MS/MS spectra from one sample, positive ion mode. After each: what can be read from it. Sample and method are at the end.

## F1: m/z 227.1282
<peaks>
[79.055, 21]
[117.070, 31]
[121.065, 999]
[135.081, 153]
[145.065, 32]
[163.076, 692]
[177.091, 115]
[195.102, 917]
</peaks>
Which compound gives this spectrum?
Ion formula C12H19O4+; adduct and structure open. tR 515 s.
Annotated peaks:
- 121.065 C8H9O+
- 135.081 C9H11O+
- 163.076 C10H11O2+
- 177.091 C11H13O2+
- 195.102 C11H15O3+

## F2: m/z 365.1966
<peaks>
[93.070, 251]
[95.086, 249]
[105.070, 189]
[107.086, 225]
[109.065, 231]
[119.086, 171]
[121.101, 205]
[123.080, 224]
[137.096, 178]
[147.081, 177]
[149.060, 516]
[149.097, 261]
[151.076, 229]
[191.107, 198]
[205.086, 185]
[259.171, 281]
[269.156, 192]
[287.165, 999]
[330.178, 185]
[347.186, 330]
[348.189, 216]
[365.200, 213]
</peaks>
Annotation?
C20H29O6+; most likely C20H28O6 as [M+H]+. No structure assigned. tR 516 s.
Chance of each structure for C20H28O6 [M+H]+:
- 0.10 CC(=O)OC1CCC(C)(C)C2(O)C(O)C3C(=O)C4=C(CC3CC12)OCC4
- 0.04 COC(=O)C1(C)CCCC2(C)C1CCC1(O)OC12CCC1=CCOC1=O
- 0.86 other
Annotated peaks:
- 93.070 C7H9+
- 95.086 C7H11+
- 105.070 C8H9+
- 107.086 C8H11+
- 109.065 C7H9O+
- 119.086 C9H11+
- 121.101 C9H13+
- 123.080 C8H11O+
- 137.096 C9H13O+
- 147.081 C10H11O+
- 149.060 C9H9O2+
- 149.097 C10H13O+
- 151.076 C9H11O2+
- 191.107 C12H15O2+
- 205.086 C12H13O3+
- 287.165 C18H23O3+
- 347.186 C20H27O5+
- 365.200 C20H29O6+ (precursor)

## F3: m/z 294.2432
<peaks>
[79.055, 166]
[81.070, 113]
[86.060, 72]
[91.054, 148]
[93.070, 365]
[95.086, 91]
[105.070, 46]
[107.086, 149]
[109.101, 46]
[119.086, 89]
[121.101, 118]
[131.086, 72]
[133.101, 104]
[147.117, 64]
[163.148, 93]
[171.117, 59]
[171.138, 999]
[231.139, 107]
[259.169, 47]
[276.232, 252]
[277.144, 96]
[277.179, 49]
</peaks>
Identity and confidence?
Ion formula C18H32NO2+; adduct and structure open. tR 518 s.
Annotated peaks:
- 79.055 C6H7+
- 81.070 C6H9+
- 86.060 C4H8NO+
- 91.054 C7H7+
- 93.070 C7H9+
- 95.086 C7H11+
- 105.070 C8H9+
- 107.086 C8H11+
- 109.101 C8H13+
- 119.086 C9H11+
- 121.101 C9H13+
- 131.086 C10H11+
- 133.101 C10H13+
- 147.117 C11H15+
- 163.148 C12H19+
- 171.138 C10H19O2+
- 276.232 C18H30NO+

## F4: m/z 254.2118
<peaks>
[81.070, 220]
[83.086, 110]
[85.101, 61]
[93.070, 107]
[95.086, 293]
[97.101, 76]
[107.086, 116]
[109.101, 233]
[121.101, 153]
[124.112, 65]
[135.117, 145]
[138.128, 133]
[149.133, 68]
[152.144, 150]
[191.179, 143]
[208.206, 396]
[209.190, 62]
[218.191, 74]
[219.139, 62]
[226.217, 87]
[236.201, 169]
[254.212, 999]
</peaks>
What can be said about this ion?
Ion formula C15H28NO2+; adduct and structure open. tR 518 s.
Annotated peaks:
- 81.070 C6H9+
- 83.086 C6H11+
- 85.101 C6H13+
- 93.070 C7H9+
- 95.086 C7H11+
- 97.101 C7H13+
- 107.086 C8H11+
- 109.101 C8H13+
- 121.101 C9H13+
- 124.112 C8H14N+
- 135.117 C10H15+
- 138.128 C9H16N+
- 149.133 C11H17+
- 152.144 C10H18N+
- 191.179 C14H23+
- 208.206 C14H26N+
- 209.190 C14H25O+
- 218.191 C15H24N+
- 226.217 C14H28NO+
- 236.201 C15H26NO+
- 254.212 C15H28NO2+ (precursor)

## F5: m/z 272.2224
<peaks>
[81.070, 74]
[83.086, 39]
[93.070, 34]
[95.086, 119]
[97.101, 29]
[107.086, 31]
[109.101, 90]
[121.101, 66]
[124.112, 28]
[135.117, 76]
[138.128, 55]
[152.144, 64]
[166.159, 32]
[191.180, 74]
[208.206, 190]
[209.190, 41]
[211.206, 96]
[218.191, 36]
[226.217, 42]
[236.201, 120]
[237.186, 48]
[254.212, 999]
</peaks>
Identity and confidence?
C15H30NO3+; most likely C15H29NO3 as [M+H]+. No structure assigned. tR 519 s.
Chance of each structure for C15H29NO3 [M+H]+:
- 0.16 15-amino-15-oxopentadecanoic acid, NC(=O)CCCCCCCCCCCCCC(=O)O (in silico)
- 0.84 other
Annotated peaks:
- 81.070 C6H9+
- 95.086 C7H11+
- 109.101 C8H13+
- 121.101 C9H13+
- 135.117 C10H15+
- 138.128 C9H16N+
- 152.144 C10H18N+
- 191.180 C14H23+
- 208.206 C14H26N+
- 209.190 C14H25O+
- 211.206 C14H27O+
- 226.217 C14H28NO+
- 236.201 C15H26NO+
- 237.186 C15H25O2+
- 254.212 C15H28NO2+

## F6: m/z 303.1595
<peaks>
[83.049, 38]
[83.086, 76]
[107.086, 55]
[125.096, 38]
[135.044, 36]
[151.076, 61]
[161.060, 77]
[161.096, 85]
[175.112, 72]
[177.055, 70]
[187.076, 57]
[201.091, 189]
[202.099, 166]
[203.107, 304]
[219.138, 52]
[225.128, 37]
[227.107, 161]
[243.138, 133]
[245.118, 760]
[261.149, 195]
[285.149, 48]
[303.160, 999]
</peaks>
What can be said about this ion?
Ion formula C18H23O4+; adduct and structure open. tR 519 s.
Annotated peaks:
- 83.049 C5H7O+
- 83.086 C6H11+
- 107.086 C8H11+
- 125.096 C8H13O+
- 135.044 C8H7O2+
- 151.076 C9H11O2+
- 161.060 C10H9O2+
- 161.096 C11H13O+
- 175.112 C12H15O+
- 177.055 C10H9O3+
- 187.076 C12H11O2+
- 201.091 C13H13O2+
- 202.099 C13H14O2+•
- 203.107 C13H15O2+
- 219.138 C14H19O2+
- 225.128 C16H17O+
- 227.107 C15H15O2+
- 243.138 C16H19O2+
- 245.118 C15H17O3+
- 261.149 C16H21O3+
- 285.149 C18H21O3+
- 303.160 C18H23O4+ (precursor)

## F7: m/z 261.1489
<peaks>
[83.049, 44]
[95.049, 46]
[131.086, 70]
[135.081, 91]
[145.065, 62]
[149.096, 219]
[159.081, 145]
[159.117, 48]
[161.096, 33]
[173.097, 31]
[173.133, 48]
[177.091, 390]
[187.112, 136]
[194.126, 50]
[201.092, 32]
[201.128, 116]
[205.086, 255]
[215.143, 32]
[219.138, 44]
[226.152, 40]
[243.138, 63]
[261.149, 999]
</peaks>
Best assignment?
Ion formula C16H21O3+; adduct and structure open. tR 520 s.
Annotated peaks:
- 83.049 C5H7O+
- 95.049 C6H7O+
- 131.086 C10H11+
- 135.081 C9H11O+
- 145.065 C10H9O+
- 149.096 C10H13O+
- 159.081 C11H11O+
- 159.117 C12H15+
- 161.096 C11H13O+
- 173.097 C12H13O+
- 173.133 C13H17+
- 177.091 C11H13O2+
- 187.112 C13H15O+
- 201.092 C13H13O2+
- 201.128 C14H17O+
- 205.086 C12H13O3+
- 215.143 C15H19O+
- 219.138 C14H19O2+
- 243.138 C16H19O2+
- 261.149 C16H21O3+ (precursor)

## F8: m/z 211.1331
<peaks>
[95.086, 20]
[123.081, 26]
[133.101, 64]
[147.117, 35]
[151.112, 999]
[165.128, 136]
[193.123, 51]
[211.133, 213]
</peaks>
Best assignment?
C12H19O3+; most likely C12H18O3 as [M+H]+. No structure assigned. tR 521 s.
Chance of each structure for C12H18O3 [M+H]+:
- 0.21 Jasmonic acid, CCC=CCC1C(=O)CCC1CC(=O)O
- 0.09 CCCc1oc(CCC(=O)O)c(C)c1C (in silico)
- 0.70 other
Annotated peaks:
- 133.101 C10H13+
- 151.112 C10H15O+
- 165.128 C11H17O+
- 193.123 C12H17O2+
- 211.133 C12H19O3+ (precursor)

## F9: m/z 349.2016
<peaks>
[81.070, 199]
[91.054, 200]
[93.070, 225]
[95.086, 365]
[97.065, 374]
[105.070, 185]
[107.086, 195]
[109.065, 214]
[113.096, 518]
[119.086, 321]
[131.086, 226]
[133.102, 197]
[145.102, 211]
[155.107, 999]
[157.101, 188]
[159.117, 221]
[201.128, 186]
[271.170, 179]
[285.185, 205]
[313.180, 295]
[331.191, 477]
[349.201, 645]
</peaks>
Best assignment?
Ion formula C20H29O5+; adduct and structure open. tR 521 s.
Annotated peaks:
- 81.070 C6H9+
- 91.054 C7H7+
- 93.070 C7H9+
- 95.086 C7H11+
- 97.065 C6H9O+
- 105.070 C8H9+
- 107.086 C8H11+
- 109.065 C7H9O+
- 113.096 C7H13O+
- 119.086 C9H11+
- 131.086 C10H11+
- 133.102 C10H13+
- 145.102 C11H13+
- 155.107 C9H15O2+
- 157.101 C12H13+
- 159.117 C12H15+
- 201.128 C14H17O+
- 271.170 C18H23O2+
- 285.185 C19H25O2+
- 313.180 C20H25O3+
- 331.191 C20H27O4+
- 349.201 C20H29O5+ (precursor)

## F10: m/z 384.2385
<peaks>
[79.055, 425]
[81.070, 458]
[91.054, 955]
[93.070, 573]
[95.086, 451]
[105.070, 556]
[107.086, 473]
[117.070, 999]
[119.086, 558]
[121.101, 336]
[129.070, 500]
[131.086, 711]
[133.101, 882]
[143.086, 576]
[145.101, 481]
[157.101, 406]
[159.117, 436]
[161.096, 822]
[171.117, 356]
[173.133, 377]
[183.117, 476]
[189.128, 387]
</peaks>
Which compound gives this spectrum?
C20H34NO6+; most likely C20H30O6 as [M+NH4]+. No structure assigned. tR 521 s.
Annotated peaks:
- 79.055 C6H7+
- 81.070 C6H9+
- 91.054 C7H7+
- 93.070 C7H9+
- 95.086 C7H11+
- 105.070 C8H9+
- 107.086 C8H11+
- 117.070 C9H9+
- 119.086 C9H11+
- 121.101 C9H13+
- 129.070 C10H9+
- 131.086 C10H11+
- 133.101 C10H13+
- 143.086 C11H11+
- 145.101 C11H13+
- 157.101 C12H13+
- 159.117 C12H15+
- 161.096 C11H13O+
- 171.117 C13H15+
- 173.133 C13H17+
- 183.117 C14H15+
- 189.128 C13H17O+

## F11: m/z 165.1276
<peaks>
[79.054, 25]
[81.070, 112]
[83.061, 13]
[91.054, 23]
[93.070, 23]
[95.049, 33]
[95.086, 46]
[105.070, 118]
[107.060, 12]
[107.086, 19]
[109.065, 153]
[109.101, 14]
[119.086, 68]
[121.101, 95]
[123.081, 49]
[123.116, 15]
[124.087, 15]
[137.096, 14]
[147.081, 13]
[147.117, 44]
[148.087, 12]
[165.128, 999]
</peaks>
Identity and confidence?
Ion formula C11H17O+; adduct and structure open. tR 522 s.
Annotated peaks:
- 79.054 C6H7+
- 81.070 C6H9+
- 91.054 C7H7+
- 93.070 C7H9+
- 95.049 C6H7O+
- 95.086 C7H11+
- 105.070 C8H9+
- 107.086 C8H11+
- 109.065 C7H9O+
- 109.101 C8H13+
- 119.086 C9H11+
- 121.101 C9H13+
- 123.081 C8H11O+
- 123.116 C9H15+
- 137.096 C9H13O+
- 147.117 C11H15+
- 165.128 C11H17O+ (precursor)

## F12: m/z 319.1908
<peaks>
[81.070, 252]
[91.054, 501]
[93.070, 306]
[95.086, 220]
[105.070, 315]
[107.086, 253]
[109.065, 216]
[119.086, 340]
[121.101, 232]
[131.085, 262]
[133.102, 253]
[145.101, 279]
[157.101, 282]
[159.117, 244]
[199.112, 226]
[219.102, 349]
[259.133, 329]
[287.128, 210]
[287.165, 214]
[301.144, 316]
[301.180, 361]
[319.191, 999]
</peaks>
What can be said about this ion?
Ion formula C19H27O4+; adduct and structure open. tR 523 s.
Annotated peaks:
- 81.070 C6H9+
- 91.054 C7H7+
- 93.070 C7H9+
- 95.086 C7H11+
- 105.070 C8H9+
- 107.086 C8H11+
- 109.065 C7H9O+
- 119.086 C9H11+
- 121.101 C9H13+
- 131.085 C10H11+
- 133.102 C10H13+
- 145.101 C11H13+
- 157.101 C12H13+
- 159.117 C12H15+
- 199.112 C14H15O+
- 219.102 C13H15O3+
- 259.133 C16H19O3+
- 287.165 C18H23O3+
- 301.180 C19H25O3+
- 319.191 C19H27O4+ (precursor)

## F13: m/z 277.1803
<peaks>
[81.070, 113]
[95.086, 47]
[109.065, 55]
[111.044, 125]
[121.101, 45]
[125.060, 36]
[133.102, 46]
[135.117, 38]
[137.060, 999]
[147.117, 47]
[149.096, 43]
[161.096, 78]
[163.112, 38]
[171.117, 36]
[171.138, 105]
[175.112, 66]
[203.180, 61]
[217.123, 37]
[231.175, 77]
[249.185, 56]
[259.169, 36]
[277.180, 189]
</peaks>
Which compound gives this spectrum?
Ion formula C17H25O3+; adduct and structure open. tR 524 s.
Annotated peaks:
- 81.070 C6H9+
- 95.086 C7H11+
- 109.065 C7H9O+
- 111.044 C6H7O2+
- 121.101 C9H13+
- 133.102 C10H13+
- 137.060 C8H9O2+
- 147.117 C11H15+
- 149.096 C10H13O+
- 161.096 C11H13O+
- 171.138 C10H19O2+
- 175.112 C12H15O+
- 203.180 C15H23+
- 231.175 C16H23O+
- 249.185 C16H25O2+
- 277.180 C17H25O3+ (precursor)

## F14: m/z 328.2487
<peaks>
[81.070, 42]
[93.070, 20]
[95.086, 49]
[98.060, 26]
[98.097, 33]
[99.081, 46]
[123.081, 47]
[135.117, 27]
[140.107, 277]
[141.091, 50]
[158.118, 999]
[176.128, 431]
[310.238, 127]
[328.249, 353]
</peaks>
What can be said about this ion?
C18H33NO4, [M+H]+: CC(C)CC1NC(=O)CCCCCCCC(C)OC(=O)CC1O or an isomer (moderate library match). tR 527 s.
Annotated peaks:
- 123.081 C8H11O+
- 135.117 C10H15+
- 140.107 C8H14NO+
- 158.118 C8H16NO2+
- 176.128 C8H18NO3+
- 310.238 C18H32NO3+
- 328.249 C18H34NO4+ (precursor)

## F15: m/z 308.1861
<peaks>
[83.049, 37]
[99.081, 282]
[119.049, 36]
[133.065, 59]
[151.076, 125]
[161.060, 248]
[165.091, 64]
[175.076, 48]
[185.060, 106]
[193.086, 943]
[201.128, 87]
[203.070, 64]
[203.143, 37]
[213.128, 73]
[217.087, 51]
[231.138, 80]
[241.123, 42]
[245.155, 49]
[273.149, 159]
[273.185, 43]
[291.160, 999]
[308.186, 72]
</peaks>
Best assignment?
C17H26NO4+; most likely C17H22O4 as [M+NH4]+. No structure assigned. tR 529 s.
Annotated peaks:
- 99.081 C6H11O+
- 133.065 C9H9O+
- 151.076 C9H11O2+
- 161.060 C10H9O2+
- 165.091 C10H13O2+
- 175.076 C11H11O2+
- 193.086 C11H13O3+
- 201.128 C14H17O+
- 213.128 C15H17O+
- 231.138 C15H19O2+
- 241.123 C16H17O2+
- 245.155 C16H21O2+
- 273.149 C17H21O3+
- 291.160 C17H23O4+
- 308.186 C17H26NO4+ (precursor)

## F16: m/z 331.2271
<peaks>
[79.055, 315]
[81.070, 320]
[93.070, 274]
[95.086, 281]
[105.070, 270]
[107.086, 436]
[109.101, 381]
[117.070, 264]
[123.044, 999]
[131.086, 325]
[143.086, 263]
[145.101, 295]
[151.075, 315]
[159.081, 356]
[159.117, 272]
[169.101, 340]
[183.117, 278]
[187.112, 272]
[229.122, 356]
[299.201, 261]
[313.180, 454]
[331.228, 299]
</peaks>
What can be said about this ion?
Ion formula C21H31O3+; adduct and structure open. tR 529 s.
Annotated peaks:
- 79.055 C6H7+
- 81.070 C6H9+
- 93.070 C7H9+
- 95.086 C7H11+
- 105.070 C8H9+
- 107.086 C8H11+
- 109.101 C8H13+
- 117.070 C9H9+
- 123.044 C7H7O2+
- 131.086 C10H11+
- 143.086 C11H11+
- 145.101 C11H13+
- 151.075 C9H11O2+
- 159.081 C11H11O+
- 159.117 C12H15+
- 169.101 C13H13+
- 183.117 C14H15+
- 187.112 C13H15O+
- 229.122 C15H17O2+
- 299.201 C20H27O2+
- 331.228 C21H31O3+ (precursor)

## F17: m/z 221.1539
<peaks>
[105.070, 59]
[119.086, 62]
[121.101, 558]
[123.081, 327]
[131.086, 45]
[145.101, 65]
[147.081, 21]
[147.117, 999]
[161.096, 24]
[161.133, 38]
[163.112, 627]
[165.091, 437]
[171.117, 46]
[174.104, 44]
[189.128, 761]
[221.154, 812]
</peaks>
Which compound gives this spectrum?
Ion formula C14H21O2+; adduct and structure open. tR 530 s.
Annotated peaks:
- 105.070 C8H9+
- 119.086 C9H11+
- 121.101 C9H13+
- 123.081 C8H11O+
- 131.086 C10H11+
- 145.101 C11H13+
- 147.117 C11H15+
- 163.112 C11H15O+
- 165.091 C10H13O2+
- 171.117 C13H15+
- 189.128 C13H17O+
- 221.154 C14H21O2+ (precursor)

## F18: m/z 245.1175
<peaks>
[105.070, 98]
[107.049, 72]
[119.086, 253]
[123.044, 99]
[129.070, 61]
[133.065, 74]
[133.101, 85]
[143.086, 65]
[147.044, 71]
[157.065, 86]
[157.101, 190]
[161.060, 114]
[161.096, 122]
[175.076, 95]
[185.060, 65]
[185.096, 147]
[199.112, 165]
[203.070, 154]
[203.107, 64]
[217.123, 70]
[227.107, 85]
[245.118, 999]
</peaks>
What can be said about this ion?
Ion formula C15H17O3+; adduct and structure open. tR 530 s.
Annotated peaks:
- 105.070 C8H9+
- 107.049 C7H7O+
- 119.086 C9H11+
- 123.044 C7H7O2+
- 129.070 C10H9+
- 133.065 C9H9O+
- 133.101 C10H13+
- 143.086 C11H11+
- 147.044 C9H7O2+
- 157.065 C11H9O+
- 157.101 C12H13+
- 161.060 C10H9O2+
- 161.096 C11H13O+
- 175.076 C11H11O2+
- 185.060 C12H9O2+
- 185.096 C13H13O+
- 199.112 C14H15O+
- 203.070 C12H11O3+
- 203.107 C13H15O2+
- 217.123 C14H17O2+
- 227.107 C15H15O2+
- 245.118 C15H17O3+ (precursor)

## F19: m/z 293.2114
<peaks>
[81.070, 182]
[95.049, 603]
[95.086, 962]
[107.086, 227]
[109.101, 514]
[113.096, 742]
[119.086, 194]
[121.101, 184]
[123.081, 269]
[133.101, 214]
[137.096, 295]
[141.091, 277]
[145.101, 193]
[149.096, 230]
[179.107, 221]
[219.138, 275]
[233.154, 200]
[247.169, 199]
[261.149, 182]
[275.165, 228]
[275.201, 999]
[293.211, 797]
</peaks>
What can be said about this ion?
Ion formula C18H29O3+; adduct and structure open. tR 531 s.
Annotated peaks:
- 81.070 C6H9+
- 95.049 C6H7O+
- 95.086 C7H11+
- 107.086 C8H11+
- 109.101 C8H13+
- 113.096 C7H13O+
- 119.086 C9H11+
- 121.101 C9H13+
- 123.081 C8H11O+
- 133.101 C10H13+
- 137.096 C9H13O+
- 141.091 C8H13O2+
- 145.101 C11H13+
- 149.096 C10H13O+
- 179.107 C11H15O2+
- 219.138 C14H19O2+
- 233.154 C15H21O2+
- 247.169 C16H23O2+
- 275.201 C18H27O2+
- 293.211 C18H29O3+ (precursor)

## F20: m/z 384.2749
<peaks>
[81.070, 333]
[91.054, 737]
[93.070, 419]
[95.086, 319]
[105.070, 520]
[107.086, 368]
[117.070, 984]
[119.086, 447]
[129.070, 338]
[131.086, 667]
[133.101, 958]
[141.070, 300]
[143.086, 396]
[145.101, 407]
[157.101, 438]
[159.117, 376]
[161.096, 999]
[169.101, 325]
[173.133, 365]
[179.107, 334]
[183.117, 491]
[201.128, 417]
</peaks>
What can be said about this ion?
Ion formula C21H38NO5+; adduct and structure open. tR 533 s.
Annotated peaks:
- 81.070 C6H9+
- 91.054 C7H7+
- 93.070 C7H9+
- 95.086 C7H11+
- 105.070 C8H9+
- 107.086 C8H11+
- 117.070 C9H9+
- 119.086 C9H11+
- 129.070 C10H9+
- 131.086 C10H11+
- 133.101 C10H13+
- 141.070 C11H9+
- 143.086 C11H11+
- 145.101 C11H13+
- 157.101 C12H13+
- 159.117 C12H15+
- 161.096 C11H13O+
- 169.101 C13H13+
- 173.133 C13H17+
- 179.107 C11H15O2+
- 183.117 C14H15+
- 201.128 C14H17O+

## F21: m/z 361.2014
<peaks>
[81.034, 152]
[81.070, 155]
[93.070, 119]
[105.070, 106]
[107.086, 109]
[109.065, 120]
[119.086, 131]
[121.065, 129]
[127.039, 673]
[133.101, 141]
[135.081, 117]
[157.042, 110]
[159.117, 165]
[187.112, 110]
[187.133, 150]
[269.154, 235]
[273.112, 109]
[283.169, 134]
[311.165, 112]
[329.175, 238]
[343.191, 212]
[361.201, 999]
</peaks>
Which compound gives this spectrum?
Ion formula C21H29O5+; adduct and structure open. tR 535 s.
Annotated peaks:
- 81.034 C5H5O+
- 81.070 C6H9+
- 93.070 C7H9+
- 105.070 C8H9+
- 107.086 C8H11+
- 109.065 C7H9O+
- 119.086 C9H11+
- 121.065 C8H9O+
- 127.039 C6H7O3+
- 133.101 C10H13+
- 135.081 C9H11O+
- 159.117 C12H15+
- 187.112 C13H15O+
- 187.133 C10H19O3+
- 269.154 C18H21O2+
- 273.112 C16H17O4+
- 283.169 C19H23O2+
- 311.165 C20H23O3+
- 329.175 C20H25O4+
- 343.191 C21H27O4+
- 361.201 C21H29O5+ (precursor)

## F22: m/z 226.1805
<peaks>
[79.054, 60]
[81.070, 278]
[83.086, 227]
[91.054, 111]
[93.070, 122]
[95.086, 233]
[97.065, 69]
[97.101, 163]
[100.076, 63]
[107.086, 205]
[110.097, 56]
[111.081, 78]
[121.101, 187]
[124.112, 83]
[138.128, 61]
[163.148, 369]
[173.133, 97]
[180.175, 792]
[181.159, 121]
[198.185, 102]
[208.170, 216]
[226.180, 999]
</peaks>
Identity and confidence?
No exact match. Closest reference: Brassylic acid, O=C(O)CCCCCCCCCCCC(=O)O ([M+H-H2O]+ 227.1642), shifted by -0.9840 (+HN -O). That gives C13H24NO2+. Reads as O replaced by NH (such as acid to amide). The link is tentative. tR 535 s.
Annotated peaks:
- 79.054 C6H7+
- 81.070 C6H9+
- 83.086 C6H11+
- 91.054 C7H7+
- 93.070 C7H9+
- 95.086 C7H11+
- 97.065 C6H9O+
- 97.101 C7H13+
- 100.076 C5H10NO+
- 107.086 C8H11+
- 110.097 C7H12N+
- 111.081 C7H11O+
- 121.101 C9H13+
- 124.112 C8H14N+
- 138.128 C9H16N+
- 163.148 C12H19+
- 173.133 C13H17+
- 180.175 C12H22N+
- 181.159 C12H21O+
- 208.170 C13H22NO+
- 226.180 C13H24NO2+ (precursor)

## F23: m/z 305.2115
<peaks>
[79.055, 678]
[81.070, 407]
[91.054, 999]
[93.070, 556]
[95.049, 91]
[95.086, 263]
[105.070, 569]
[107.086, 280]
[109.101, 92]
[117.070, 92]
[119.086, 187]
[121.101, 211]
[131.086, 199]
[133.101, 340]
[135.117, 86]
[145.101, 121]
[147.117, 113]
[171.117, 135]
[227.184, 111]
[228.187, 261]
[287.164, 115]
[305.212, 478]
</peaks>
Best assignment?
Ion formula C19H29O3+; adduct and structure open. tR 536 s.
Annotated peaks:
- 79.055 C6H7+
- 81.070 C6H9+
- 91.054 C7H7+
- 93.070 C7H9+
- 95.049 C6H7O+
- 95.086 C7H11+
- 105.070 C8H9+
- 107.086 C8H11+
- 109.101 C8H13+
- 117.070 C9H9+
- 119.086 C9H11+
- 121.101 C9H13+
- 131.086 C10H11+
- 133.101 C10H13+
- 135.117 C10H15+
- 145.101 C11H13+
- 147.117 C11H15+
- 171.117 C13H15+
- 305.212 C19H29O3+ (precursor)

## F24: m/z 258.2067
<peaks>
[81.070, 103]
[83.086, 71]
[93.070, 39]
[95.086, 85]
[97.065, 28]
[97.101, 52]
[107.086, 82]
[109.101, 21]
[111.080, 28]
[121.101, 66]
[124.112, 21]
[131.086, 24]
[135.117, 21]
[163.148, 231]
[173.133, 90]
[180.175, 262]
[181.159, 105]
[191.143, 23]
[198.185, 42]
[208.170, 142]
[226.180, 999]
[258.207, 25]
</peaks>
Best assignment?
Ion formula C14H28NO3+; adduct and structure open. tR 536 s.
Annotated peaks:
- 81.070 C6H9+
- 83.086 C6H11+
- 95.086 C7H11+
- 97.101 C7H13+
- 107.086 C8H11+
- 121.101 C9H13+
- 163.148 C12H19+
- 173.133 C13H17+
- 180.175 C12H22N+
- 181.159 C12H21O+
- 198.185 C12H24NO+
- 208.170 C13H22NO+
- 226.180 C13H24NO2+
- 258.207 C14H28NO3+ (precursor)

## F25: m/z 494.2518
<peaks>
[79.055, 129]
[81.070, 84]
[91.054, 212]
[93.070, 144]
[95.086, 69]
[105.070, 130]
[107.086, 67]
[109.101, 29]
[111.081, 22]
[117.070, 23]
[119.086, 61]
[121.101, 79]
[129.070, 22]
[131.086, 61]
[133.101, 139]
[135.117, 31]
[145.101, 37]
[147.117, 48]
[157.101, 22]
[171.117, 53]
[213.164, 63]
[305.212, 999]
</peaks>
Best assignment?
Ion formula C22H41NO9P+; adduct and structure open. This ion alone may not settle the call. tR 537 s.
Annotated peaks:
- 79.055 C6H7+
- 81.070 C6H9+
- 91.054 C7H7+
- 93.070 C7H9+
- 95.086 C7H11+
- 105.070 C8H9+
- 107.086 C8H11+
- 119.086 C9H11+
- 121.101 C9H13+
- 131.086 C10H11+
- 133.101 C10H13+
- 147.117 C11H15+
- 171.117 C13H15+
- 213.164 C16H21+
- 305.212 C19H29O3+

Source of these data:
Source given for the study: Ocean Environmental Samples
MS platform: Q Exactive
Method: Q Exactive
Dataset: 220420 EcoHABMBARI0421 EnvMetabOrbi
Keywords: Ocean
